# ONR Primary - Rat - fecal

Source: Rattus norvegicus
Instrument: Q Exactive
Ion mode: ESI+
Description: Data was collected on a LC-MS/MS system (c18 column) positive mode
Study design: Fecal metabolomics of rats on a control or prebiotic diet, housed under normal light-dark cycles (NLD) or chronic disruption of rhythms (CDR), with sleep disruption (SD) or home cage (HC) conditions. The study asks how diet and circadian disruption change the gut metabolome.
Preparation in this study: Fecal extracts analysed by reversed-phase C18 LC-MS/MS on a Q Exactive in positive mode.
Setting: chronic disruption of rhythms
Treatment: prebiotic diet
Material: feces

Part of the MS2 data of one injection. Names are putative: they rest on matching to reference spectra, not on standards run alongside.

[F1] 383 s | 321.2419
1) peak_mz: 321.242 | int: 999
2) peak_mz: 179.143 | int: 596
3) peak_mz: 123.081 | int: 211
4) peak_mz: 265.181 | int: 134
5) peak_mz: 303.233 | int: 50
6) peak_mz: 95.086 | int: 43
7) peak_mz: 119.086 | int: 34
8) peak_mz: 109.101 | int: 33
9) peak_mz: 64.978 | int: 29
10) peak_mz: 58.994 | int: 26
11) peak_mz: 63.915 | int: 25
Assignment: Main product ions: 303.233 C20H31O2+, 265.181 C16H25O3+, 179.143 C12H19O+, 123.081 C8H11O+, 119.086 C9H11+, 95.086 C7H11+. The ion is C20H33O3+.

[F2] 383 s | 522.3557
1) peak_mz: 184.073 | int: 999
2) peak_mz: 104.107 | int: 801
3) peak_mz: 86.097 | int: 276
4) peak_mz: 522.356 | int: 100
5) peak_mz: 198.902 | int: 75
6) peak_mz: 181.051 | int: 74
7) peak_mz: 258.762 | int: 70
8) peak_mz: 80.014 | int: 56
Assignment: Main product ions: 184.073 C5H15NO4P+, 181.051 C9H9O4+, 104.107 C5H14NO+, 86.097 C5H12N+. [M+H]+ of LPC 18:1, C26H52NO7P (rule-based lipid annotation).

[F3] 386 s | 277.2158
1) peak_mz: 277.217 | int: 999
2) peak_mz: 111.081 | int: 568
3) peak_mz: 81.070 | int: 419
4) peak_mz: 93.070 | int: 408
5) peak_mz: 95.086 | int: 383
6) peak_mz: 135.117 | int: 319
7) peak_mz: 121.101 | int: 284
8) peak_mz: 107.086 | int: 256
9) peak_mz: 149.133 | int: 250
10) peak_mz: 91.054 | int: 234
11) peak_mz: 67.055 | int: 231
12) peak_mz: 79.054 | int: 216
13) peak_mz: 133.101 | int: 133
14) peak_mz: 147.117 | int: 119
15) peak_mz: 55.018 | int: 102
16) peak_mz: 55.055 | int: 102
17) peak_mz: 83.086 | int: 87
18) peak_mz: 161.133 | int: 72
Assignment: Main product ions: 111.081 C7H11O+, 93.070 C7H9+, 81.070 C6H9+. The ion is C18H29O2+.

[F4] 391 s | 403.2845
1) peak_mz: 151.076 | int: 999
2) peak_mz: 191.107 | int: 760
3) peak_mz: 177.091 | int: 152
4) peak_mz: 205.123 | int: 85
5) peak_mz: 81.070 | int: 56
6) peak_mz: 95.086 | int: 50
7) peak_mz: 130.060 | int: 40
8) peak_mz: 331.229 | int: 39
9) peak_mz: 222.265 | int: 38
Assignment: Fragments: 205.123 C13H17O2+, 191.107 C12H15O2+, 177.091 C11H13O2+, 151.076 C9H11O2+, 95.086 C7H11+, 81.070 C6H9+. The ion is C25H39O4+.

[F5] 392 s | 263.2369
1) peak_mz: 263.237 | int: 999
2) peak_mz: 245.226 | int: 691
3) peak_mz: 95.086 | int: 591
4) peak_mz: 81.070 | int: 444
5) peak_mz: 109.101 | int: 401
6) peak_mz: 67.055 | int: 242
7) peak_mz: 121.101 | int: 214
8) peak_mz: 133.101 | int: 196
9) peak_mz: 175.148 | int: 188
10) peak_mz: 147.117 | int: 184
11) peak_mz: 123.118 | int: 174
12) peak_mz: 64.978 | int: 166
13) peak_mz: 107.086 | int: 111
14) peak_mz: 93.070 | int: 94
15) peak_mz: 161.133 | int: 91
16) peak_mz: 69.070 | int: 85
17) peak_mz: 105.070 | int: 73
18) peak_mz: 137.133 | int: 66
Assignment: Peaks explained: 245.226 C18H29+, 95.086 C7H11+. The ion is C18H31O+.

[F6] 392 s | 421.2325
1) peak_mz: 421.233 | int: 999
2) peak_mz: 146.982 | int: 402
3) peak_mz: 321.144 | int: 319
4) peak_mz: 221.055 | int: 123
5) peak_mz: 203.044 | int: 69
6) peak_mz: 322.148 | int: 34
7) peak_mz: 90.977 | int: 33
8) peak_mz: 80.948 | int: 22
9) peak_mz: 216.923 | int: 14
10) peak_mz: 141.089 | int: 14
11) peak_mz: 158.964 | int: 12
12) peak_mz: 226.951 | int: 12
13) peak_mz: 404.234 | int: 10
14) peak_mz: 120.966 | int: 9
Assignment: Peaks explained: 321.144 C12H27NaO6P+, 221.055 C6H15NaO5P+, 146.982 C2H5NaO4P+. Ion C18H39NaO7P+, likely [M+Na]+ of C18H39O7P; structure open.
Possible structures for C18H39O7P [M+Na]+ (probability): Tri(butoxyethyl)phosphate, CCCCOCCOP(=O)(OCCOCCCC)OCCOCCCC (0.17); other (0.83)

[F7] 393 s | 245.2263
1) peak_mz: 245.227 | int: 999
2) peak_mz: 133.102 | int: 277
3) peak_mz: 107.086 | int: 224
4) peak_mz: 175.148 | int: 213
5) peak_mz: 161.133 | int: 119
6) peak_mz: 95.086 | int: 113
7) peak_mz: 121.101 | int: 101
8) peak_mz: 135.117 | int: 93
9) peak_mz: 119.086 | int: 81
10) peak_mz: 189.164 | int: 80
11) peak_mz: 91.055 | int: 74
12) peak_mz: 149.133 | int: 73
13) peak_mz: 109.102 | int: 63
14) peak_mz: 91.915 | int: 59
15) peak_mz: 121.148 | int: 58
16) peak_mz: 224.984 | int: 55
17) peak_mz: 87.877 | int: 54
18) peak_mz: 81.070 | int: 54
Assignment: Assigned ions: 175.148 C13H19+, 161.133 C12H17+, 133.102 C10H13+, 107.086 C8H11+. The ion is C18H29+.

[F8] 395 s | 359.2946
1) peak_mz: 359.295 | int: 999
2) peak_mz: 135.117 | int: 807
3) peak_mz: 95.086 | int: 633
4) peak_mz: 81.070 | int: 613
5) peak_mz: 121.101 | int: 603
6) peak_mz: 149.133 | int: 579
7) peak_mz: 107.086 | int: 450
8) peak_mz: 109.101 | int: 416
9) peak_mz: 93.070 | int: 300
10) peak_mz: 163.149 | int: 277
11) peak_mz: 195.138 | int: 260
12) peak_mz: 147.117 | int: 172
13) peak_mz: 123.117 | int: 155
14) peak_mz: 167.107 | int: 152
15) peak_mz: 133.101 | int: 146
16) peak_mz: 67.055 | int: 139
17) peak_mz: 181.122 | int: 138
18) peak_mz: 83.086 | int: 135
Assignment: Fragment formulas: 135.117 C10H15+, 95.086 C7H11+, 81.070 C6H9+. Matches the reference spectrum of Lithocholic acid. Formula C24H40O3, ion [M+H-H2O]+, structure CC(CCC(=O)O)C1CCC2C3CCC4CC(O)CCC4(C)C3CCC12C.

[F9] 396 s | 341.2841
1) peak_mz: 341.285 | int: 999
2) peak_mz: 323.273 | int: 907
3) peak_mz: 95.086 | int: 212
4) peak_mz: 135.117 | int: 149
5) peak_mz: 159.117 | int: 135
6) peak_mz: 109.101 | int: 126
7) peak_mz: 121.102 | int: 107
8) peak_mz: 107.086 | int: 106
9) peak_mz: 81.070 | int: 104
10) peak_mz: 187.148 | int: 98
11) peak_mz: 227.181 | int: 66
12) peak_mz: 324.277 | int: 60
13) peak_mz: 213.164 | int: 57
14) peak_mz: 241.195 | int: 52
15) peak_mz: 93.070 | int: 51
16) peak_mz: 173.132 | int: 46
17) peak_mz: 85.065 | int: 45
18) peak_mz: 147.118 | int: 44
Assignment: Fragments: 323.273 C24H35+, 159.117 C12H15+, 135.117 C10H15+, 121.102 C9H13+, 109.101 C8H13+, 95.086 C7H11+. The ion is C24H37O+.
Possible structures (probability): CC(CCC=O)C1CCC2C3CCC4CC(O)CCC4(C)C3=CCC12C as [M+H-H2O]+ (0.04); CC(=O)CCCC1CCC2C3CC=C4CC(O)CCC4(C)C3CCC12C as [M+H-H2O]+ (0.03); Lithocholic acid, CC(CCC(=O)O)C1CCC2C3CCC4CC(O)CCC4(C)C3CCC12C as [M+H-2H2O]+ (0.03); other (0.90)

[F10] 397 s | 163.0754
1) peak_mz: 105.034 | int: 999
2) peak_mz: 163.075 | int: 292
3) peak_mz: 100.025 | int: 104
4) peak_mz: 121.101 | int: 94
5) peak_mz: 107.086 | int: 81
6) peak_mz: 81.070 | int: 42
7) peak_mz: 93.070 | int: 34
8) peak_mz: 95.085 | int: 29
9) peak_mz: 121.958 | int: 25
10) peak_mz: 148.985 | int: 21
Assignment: Peaks explained: 107.086 C8H11+, 105.034 C7H5O+, 81.070 C6H9+. The ion is C10H11O2+.
Possible structures (probability): Benzoylacetone, CC(=O)CC(=O)c1ccccc1 as [M+H]+ (0.30); Allyl benzoate, C=CCOC(=O)c1ccccc1 as [M+H]+ (0.07); 3-hydroxypropyl benzoate, O=C(OCCCO)c1ccccc1 as [M+H-H2O]+ (0.05); 2-hydroxypropyl benzoate, CC(O)COC(=O)c1ccccc1 as [M+H-H2O]+ (0.04); other (0.54)

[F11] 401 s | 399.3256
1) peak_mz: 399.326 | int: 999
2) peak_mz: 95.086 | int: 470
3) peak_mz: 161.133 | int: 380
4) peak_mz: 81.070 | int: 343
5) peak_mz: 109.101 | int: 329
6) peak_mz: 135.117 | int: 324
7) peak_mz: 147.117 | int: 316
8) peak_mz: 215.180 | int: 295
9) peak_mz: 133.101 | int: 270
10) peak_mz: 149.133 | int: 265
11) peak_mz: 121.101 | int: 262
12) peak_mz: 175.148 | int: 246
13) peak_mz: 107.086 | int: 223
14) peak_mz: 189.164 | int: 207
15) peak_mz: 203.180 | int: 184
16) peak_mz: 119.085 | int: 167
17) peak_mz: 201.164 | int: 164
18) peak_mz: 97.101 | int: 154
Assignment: Fragments: 161.133 C12H17+, 109.101 C8H13+, 95.086 C7H11+, 81.070 C6H9+. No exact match. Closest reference: ChenoDeoxyCholic acid, CC(CCC(=O)O)C1CCC2C3C(O)CC4CC(O)CCC4(C)C3CCC12C ([M+H-2H2O]+ 357.2788), shifted by +42.0470 (+C3H6). (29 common, 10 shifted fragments) Ion formula C27H43O2+.

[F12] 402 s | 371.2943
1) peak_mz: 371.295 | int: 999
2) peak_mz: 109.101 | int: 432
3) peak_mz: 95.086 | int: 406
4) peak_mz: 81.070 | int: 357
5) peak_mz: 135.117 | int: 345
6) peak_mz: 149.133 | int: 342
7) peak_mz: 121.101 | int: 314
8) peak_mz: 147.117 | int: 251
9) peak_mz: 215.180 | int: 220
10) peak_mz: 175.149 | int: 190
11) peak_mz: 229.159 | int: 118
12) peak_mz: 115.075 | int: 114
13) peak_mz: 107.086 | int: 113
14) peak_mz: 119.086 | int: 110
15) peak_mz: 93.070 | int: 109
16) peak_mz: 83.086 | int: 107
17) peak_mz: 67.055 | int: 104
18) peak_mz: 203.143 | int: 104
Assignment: Assigned ions: 109.101 C8H13+, 95.086 C7H11+. The ion is C25H39O2+.

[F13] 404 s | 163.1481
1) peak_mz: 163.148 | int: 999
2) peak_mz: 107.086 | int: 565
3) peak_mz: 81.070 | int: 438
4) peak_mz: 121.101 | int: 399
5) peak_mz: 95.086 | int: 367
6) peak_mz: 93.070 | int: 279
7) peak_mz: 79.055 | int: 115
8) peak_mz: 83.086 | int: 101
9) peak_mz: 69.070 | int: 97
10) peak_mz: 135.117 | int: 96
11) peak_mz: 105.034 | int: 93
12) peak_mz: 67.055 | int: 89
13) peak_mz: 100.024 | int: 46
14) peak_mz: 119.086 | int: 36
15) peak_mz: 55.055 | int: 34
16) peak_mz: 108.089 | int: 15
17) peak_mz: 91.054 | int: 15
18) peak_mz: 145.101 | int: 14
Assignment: Fragments: 121.101 C9H13+, 107.086 C8H11+, 95.086 C7H11+, 93.070 C7H9+, 81.070 C6H9+, 79.055 C6H7+. The ion is C12H19+.

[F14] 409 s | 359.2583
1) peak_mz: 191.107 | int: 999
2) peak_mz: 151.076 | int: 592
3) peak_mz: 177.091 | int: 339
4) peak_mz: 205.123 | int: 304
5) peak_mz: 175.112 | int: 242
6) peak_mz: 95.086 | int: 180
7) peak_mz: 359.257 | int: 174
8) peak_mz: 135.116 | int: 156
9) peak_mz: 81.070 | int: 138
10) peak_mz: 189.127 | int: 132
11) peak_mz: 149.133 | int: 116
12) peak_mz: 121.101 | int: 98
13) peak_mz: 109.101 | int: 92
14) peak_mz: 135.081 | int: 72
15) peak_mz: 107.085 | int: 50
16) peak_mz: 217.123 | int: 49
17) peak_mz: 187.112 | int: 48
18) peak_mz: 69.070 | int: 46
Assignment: Assigned ions: 205.123 C13H17O2+, 191.107 C12H15O2+, 177.091 C11H13O2+, 175.112 C12H15O+, 151.076 C9H11O2+, 95.086 C7H11+. The ion is C23H35O3+.

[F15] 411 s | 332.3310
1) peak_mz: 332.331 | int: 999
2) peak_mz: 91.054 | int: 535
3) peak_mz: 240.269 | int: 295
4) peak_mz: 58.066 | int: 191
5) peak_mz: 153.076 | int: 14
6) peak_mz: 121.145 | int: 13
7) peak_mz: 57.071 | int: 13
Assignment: The ion is C23H42N+.

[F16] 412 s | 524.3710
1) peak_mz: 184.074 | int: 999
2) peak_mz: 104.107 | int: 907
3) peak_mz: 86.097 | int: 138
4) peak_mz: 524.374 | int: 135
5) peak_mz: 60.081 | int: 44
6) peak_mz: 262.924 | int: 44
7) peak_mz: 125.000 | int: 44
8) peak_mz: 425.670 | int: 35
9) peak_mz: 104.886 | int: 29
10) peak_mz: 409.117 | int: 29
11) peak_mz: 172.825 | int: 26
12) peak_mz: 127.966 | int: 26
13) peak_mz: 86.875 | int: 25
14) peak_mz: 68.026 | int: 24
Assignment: Fragments are those of a lysophosphatidylcholine. Mass fits LPC 18:0, C26H54NO7P, as [M+H]+.

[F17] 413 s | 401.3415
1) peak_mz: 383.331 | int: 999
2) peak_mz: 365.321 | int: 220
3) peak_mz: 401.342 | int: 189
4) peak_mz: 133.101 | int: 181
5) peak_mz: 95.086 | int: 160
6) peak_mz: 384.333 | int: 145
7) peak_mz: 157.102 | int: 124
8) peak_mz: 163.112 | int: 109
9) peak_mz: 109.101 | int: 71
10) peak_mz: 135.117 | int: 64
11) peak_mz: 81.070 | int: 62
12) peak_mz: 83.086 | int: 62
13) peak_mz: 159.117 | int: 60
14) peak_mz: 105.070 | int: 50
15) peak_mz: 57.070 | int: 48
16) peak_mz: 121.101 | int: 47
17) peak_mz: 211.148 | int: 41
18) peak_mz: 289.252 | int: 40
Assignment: The ion is C27H45O2+.

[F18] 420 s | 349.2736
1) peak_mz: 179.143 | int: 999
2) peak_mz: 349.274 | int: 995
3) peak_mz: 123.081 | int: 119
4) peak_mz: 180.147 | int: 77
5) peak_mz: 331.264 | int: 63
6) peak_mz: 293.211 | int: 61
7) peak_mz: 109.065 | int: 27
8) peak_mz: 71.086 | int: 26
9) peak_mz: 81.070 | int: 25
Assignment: Fragments: 331.264 C22H35O2+, 293.211 C18H29O3+, 179.143 C12H19O+, 123.081 C8H11O+. The ion is C22H37O3+.

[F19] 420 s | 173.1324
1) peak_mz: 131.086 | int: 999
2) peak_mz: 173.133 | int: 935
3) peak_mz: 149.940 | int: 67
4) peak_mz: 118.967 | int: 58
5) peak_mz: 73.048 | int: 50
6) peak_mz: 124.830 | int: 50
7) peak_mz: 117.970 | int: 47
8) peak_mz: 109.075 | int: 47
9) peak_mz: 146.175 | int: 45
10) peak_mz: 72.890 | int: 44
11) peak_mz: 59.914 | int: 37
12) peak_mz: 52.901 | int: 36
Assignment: The ion is C13H17+.

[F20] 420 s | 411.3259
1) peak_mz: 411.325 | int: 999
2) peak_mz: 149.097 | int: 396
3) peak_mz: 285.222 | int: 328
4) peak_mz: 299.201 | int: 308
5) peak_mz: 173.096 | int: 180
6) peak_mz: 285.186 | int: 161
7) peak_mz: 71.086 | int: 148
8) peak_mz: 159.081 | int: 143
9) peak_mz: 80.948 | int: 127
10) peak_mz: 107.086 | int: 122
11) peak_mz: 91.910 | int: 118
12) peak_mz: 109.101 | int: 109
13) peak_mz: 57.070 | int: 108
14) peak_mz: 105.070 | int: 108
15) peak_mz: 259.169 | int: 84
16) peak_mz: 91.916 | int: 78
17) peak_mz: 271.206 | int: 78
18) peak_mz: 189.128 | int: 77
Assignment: Assigned ions: 299.201 C20H27O2+, 285.222 C20H29O+, 173.096 C12H13O+, 149.097 C10H13O+. The ion is C28H43O2+.
